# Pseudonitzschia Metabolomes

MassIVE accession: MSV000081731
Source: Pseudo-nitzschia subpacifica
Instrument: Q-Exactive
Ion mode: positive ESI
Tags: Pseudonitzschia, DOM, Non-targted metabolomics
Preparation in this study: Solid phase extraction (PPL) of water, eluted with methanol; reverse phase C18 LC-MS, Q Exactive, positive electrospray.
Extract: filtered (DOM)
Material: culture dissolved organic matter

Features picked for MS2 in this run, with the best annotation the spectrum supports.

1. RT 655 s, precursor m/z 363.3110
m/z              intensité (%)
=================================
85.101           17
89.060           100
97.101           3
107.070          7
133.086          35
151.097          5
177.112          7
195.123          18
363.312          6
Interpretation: The ion is C20H43O5+. Likely class: Organooxygen compounds.
Peaks: 85.101 C6H13+ | 107.070 C4H11O3+ | 151.097 C6H15O4+ | 195.123 C8H19O5+ | 363.312 C20H43O5+ precursor

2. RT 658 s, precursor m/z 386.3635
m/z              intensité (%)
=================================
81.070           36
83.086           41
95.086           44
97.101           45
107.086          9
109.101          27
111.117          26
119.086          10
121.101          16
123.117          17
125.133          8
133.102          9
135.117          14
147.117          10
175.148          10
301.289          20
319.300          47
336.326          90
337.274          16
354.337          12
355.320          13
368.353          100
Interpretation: Likely formula C23H47NO3 ([M+H]+, ion C23H48NO3+). Likely class: Fatty Acyls.
Peaks: 81.070 C6H9+ | 83.086 C6H11+ | 95.086 C7H11+ | 97.101 C7H13+ | 107.086 C8H11+ | 109.101 C8H13+ | 111.117 C8H15+ | 119.086 C9H11+ | 121.101 C9H13+ | 123.117 C9H15+ | 125.133 C9H17+ | 133.102 C10H13+ | 135.117 C10H15+ | 147.117 C11H15+ | 175.148 C13H19+ | 301.289 C22H37+ (loss of CH11NO3) | 319.300 C22H39O+ (loss of CH9NO2) | 336.326 C22H42NO+ (loss of CH6O2) | 354.337 C22H44NO2+ (loss of CH4O) | 355.320 C22H43O3+ (loss of CH5N) | 368.353 C23H46NO2+ (loss of H2O)

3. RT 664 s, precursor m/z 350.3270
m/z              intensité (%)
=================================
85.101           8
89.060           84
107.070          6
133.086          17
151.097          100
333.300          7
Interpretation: Likely formula C19H40O4 ([M+NH4]+, ion C19H44NO4+).
Possible structures for C19H40O4 [M+NH4]+ (probability): 0.50 2-[2-(2-tridecoxyethoxy)ethoxy]ethanol, CCCCCCCCCCCCCOCCOCCOCCO | 0.09 2-[2-(2-tridecan-2-yloxyethoxy)ethoxy]ethanol, CCCCCCCCCCCC(C)OCCOCCOCCO | 0.41 other
Peaks: 85.101 C6H13+ | 107.070 C4H11O3+ | 151.097 C6H15O4+ | 333.300 C19H41O4+ (loss of NH3)

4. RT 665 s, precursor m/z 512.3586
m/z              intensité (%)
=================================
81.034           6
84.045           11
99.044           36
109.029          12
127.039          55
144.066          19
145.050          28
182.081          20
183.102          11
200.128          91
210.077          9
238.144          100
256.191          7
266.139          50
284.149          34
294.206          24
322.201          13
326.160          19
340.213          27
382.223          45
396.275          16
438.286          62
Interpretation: Tentative composition C28H50NO7+.
Peaks: 81.034 C5H5O+ | 84.045 C4H6NO+ | 99.044 C5H7O2+ | 109.029 C6H5O2+ | 127.039 C6H7O3+ | 144.066 C6H10NO3+ | 145.050 C6H9O4+ | 182.081 C9H12NO3+ | 183.102 C10H15O3+ | 200.128 C10H18NO3+ | 210.077 C10H12NO4+ | 238.144 C13H20NO3+ | 256.191 C14H26NO3+ | 266.139 C14H20NO4+ | 284.149 C14H22NO5+ | 294.206 C17H28NO3+ | 322.201 C18H28NO4+ | 326.160 C16H24NO6+ | 340.213 C18H30NO5+ | 382.223 C20H32NO6+ | 396.275 C22H38NO5+ | 438.286 C24H40NO6+ (loss of C4H10O)

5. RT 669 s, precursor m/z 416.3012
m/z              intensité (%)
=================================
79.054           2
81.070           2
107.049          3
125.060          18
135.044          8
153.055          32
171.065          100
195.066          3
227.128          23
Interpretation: The ion is C22H42NO6+. Likely class: Carboxylic acids and derivatives.
Peaks: 125.060 C7H9O2+ | 135.044 C8H7O2+ | 153.055 C8H9O3+ | 171.065 C8H11O4+ | 227.128 C12H19O4+

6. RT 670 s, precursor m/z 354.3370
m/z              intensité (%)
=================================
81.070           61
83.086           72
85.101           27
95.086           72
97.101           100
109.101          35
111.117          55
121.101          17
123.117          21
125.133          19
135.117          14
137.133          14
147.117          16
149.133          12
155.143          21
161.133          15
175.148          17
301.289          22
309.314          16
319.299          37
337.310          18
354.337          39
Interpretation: The ion is C22H44NO2+.
Peaks: 81.070 C6H9+ | 83.086 C6H11+ | 85.101 C6H13+ | 95.086 C7H11+ | 97.101 C7H13+ | 109.101 C8H13+ | 111.117 C8H15+ | 121.101 C9H13+ | 123.117 C9H15+ | 125.133 C9H17+ | 135.117 C10H15+ | 137.133 C10H17+ | 147.117 C11H15+ | 149.133 C11H17+ | 155.143 C10H19O+ | 161.133 C12H17+ | 175.148 C13H19+ | 301.289 C22H37+ (loss of 2 H2O + NH3) | 309.314 C21H41O+ (loss of CH3NO) | 319.299 C22H39O+ (loss of H2O + NH3) | 337.310 C22H41O2+ (loss of NH3) | 354.337 C22H44NO2+ precursor

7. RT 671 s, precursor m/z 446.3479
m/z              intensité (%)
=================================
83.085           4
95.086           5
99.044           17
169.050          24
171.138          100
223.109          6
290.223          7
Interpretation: The ion is C24H48NO6+.
Peaks: 83.085 C6H11+ | 95.086 C7H11+ | 99.044 C5H7O2+ | 169.050 C8H9O4+ | 171.138 C10H19O2+

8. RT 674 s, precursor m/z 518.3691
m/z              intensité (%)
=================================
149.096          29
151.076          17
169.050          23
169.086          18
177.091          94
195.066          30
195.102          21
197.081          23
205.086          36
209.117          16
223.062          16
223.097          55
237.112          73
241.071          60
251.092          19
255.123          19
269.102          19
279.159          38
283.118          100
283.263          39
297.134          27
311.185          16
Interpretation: Likely formula C27H48O8 ([M+NH4]+, ion C27H52NO8+).
Peaks: 149.096 C10H13O+ | 151.076 C9H11O2+ | 169.050 C8H9O4+ | 169.086 C9H13O3+ | 177.091 C11H13O2+ | 195.066 C10H11O4+ | 195.102 C11H15O3+ | 197.081 C10H13O4+ | 205.086 C12H13O3+ | 209.117 C12H17O3+ | 223.097 C12H15O4+ | 237.112 C13H17O4+ | 241.071 C11H13O6+ | 251.092 C13H15O5+ | 255.123 C13H19O5+ | 269.102 C13H17O6+ | 279.159 C16H23O4+ | 283.118 C14H19O6+ | 283.263 C18H35O2+

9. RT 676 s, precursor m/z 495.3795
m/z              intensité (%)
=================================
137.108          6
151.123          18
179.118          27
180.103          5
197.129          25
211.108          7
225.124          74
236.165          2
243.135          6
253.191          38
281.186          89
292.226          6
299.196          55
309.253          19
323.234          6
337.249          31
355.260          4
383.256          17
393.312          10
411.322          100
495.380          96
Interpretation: The ion is C28H51N2O5+. Likely class: Carboxylic acids and derivatives.
Peaks: 137.108 C8H13N2+ | 151.123 C9H15N2+ | 179.118 C10H15N2O+ | 180.103 C10H14NO2+ | 197.129 C10H17N2O2+ | 211.108 C10H15N2O3+ | 225.124 C11H17N2O3+ | 243.135 C11H19N2O4+ | 253.191 C14H25N2O2+ | 281.186 C15H25N2O3+ | 292.226 C18H30NO2+ | 299.196 C15H27N2O4+ | 309.253 C18H33N2O2+ | 323.234 C18H31N2O3+ | 337.249 C19H33N2O3+ | 355.260 C19H35N2O4+ | 383.256 C20H35N2O5+ | 393.312 C23H41N2O3+ | 411.322 C23H43N2O4+ (loss of C5H8O) | 495.380 C28H51N2O5+ precursor

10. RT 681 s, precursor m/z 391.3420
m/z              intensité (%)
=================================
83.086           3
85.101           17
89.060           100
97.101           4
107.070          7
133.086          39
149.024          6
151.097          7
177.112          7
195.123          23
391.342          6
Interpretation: The ion is C22H47O5+.
Peaks: 85.101 C6H13+ | 107.070 C4H11O3+ | 151.097 C6H15O4+ | 195.123 C8H19O5+ | 391.342 C22H47O5+ precursor

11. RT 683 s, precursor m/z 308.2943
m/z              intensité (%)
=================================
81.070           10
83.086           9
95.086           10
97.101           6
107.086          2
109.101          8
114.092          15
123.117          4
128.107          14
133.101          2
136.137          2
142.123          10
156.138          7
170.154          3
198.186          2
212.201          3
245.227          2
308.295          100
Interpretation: Likely formula C20H37NO ([M+H]+, ion C20H38NO+).
Peaks: 81.070 C6H9+ | 83.086 C6H11+ | 95.086 C7H11+ | 97.101 C7H13+ | 107.086 C8H11+ | 109.101 C8H13+ | 114.092 C6H12NO+ | 123.117 C9H15+ | 128.107 C7H14NO+ | 133.101 C10H13+ | 142.123 C8H16NO+ | 156.138 C9H18NO+ | 170.154 C10H20NO+ | 198.186 C12H24NO+ | 212.201 C13H26NO+ (loss of C7H12) | 245.227 C18H29+ (loss of C2H9NO) | 308.295 C20H38NO+ precursor

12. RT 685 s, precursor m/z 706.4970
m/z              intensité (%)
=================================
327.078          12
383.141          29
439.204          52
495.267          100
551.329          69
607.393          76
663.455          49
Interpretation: No annotation.

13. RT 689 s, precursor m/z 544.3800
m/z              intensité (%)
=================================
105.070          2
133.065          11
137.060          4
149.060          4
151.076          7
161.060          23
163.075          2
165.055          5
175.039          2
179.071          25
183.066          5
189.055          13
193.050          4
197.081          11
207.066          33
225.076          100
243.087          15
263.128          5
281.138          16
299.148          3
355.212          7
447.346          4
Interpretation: Unknown.

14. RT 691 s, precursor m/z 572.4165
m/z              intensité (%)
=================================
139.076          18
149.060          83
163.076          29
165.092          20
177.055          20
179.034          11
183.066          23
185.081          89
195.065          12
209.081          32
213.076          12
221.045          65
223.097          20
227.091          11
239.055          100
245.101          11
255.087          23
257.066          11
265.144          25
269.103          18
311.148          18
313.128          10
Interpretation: Likely formula C31H54O8 ([M+NH4]+, ion C31H58NO8+).
Peaks: 139.076 C8H11O2+ | 149.060 C9H9O2+ | 163.076 C10H11O2+ | 165.092 C10H13O2+ | 177.055 C10H9O3+ | 179.034 C9H7O4+ | 183.066 C9H11O4+ | 185.081 C9H13O4+ | 195.065 C10H11O4+ | 209.081 C11H13O4+ | 213.076 C10H13O5+ | 221.045 C11H9O5+ | 223.097 C12H15O4+ | 227.091 C11H15O5+ | 239.055 C11H11O6+ | 245.101 C11H17O6+ | 255.087 C12H15O6+ | 257.066 C11H13O7+ | 265.144 C15H21O4+ | 269.103 C13H17O6+ | 311.148 C16H23O6+ | 313.128 C15H21O7+

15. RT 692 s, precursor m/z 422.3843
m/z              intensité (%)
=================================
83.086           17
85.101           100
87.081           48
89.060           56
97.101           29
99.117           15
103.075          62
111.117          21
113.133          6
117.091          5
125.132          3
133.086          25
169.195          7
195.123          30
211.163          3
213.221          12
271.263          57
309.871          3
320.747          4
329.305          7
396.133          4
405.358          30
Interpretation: Likely formula C23H48O5 ([M+NH4]+, ion C23H52NO5+). Likely class: Organooxygen compounds.
Possible structures for C23H48O5 [M+NH4]+ (probability): 0.17 CCCCCCCCCCCCOCCOCC(C)OCC(C)OCC(C)O (in silico) | 0.83 other
Peaks: 83.086 C6H11+ | 85.101 C6H13+ | 87.081 C5H11O+ | 97.101 C7H13+ | 99.117 C7H15+ | 103.075 C5H11O2+ | 111.117 C8H15+ | 113.133 C8H17+ | 117.091 C6H13O2+ | 169.195 C12H25+ | 195.123 C8H19O5+ | 213.221 C14H29O+ | 329.305 C20H41O3+ (loss of C3H11NO2) | 405.358 C23H49O5+ (loss of NH3)

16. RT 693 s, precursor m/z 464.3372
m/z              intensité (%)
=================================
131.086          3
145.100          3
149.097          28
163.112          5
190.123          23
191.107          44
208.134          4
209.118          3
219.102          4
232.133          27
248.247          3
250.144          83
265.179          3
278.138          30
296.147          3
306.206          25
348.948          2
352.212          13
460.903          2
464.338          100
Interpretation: The ion is C27H46NO5+.
Peaks: 149.097 C10H13O+ | 163.112 C11H15O+ | 190.123 C12H16NO+ | 191.107 C12H15O2+ | 208.134 C12H18NO2+ | 219.102 C13H15O3+ | 232.133 C14H18NO2+ | 250.144 C14H20NO3+ | 278.138 C15H20NO4+ | 306.206 C18H28NO3+ | 352.212 C19H30NO5+ | 464.338 C27H46NO5+ precursor

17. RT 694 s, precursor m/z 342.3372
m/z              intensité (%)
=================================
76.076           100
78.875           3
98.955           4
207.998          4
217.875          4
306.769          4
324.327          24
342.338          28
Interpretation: The ion is C21H44NO2+. Likely class: Fatty Acyls.
Peaks: 76.076 C3H10NO+ | 324.327 C21H42NO+ (loss of H2O) | 342.338 C21H44NO2+ precursor

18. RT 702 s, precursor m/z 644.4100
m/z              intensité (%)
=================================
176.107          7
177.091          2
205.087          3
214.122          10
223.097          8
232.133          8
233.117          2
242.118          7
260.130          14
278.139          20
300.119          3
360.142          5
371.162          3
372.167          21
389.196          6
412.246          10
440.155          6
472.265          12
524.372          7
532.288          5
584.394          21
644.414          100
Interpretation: No annotation.

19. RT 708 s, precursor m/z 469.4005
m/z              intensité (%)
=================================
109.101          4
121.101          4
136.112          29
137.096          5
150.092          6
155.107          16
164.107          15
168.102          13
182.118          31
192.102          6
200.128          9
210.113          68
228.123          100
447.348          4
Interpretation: Formula C27H52N2O4 ([M+H]+), rings plus double bonds: 3. No structure assigned.
Peaks: 109.101 C8H13+ | 121.101 C9H13+ | 136.112 C9H14N+ | 137.096 C9H13O+ | 150.092 C9H12NO+ | 155.107 C9H15O2+ | 164.107 C10H14NO+ | 168.102 C9H14NO2+ | 182.118 C10H16NO2+ | 192.102 C11H14NO2+ | 200.128 C10H18NO3+ | 210.113 C11H16NO3+ | 228.123 C11H18NO4+

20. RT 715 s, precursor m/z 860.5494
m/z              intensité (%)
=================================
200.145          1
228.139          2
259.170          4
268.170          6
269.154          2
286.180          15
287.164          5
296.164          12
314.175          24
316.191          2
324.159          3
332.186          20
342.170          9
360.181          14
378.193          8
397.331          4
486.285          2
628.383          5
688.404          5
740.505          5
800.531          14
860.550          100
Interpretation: No annotation.
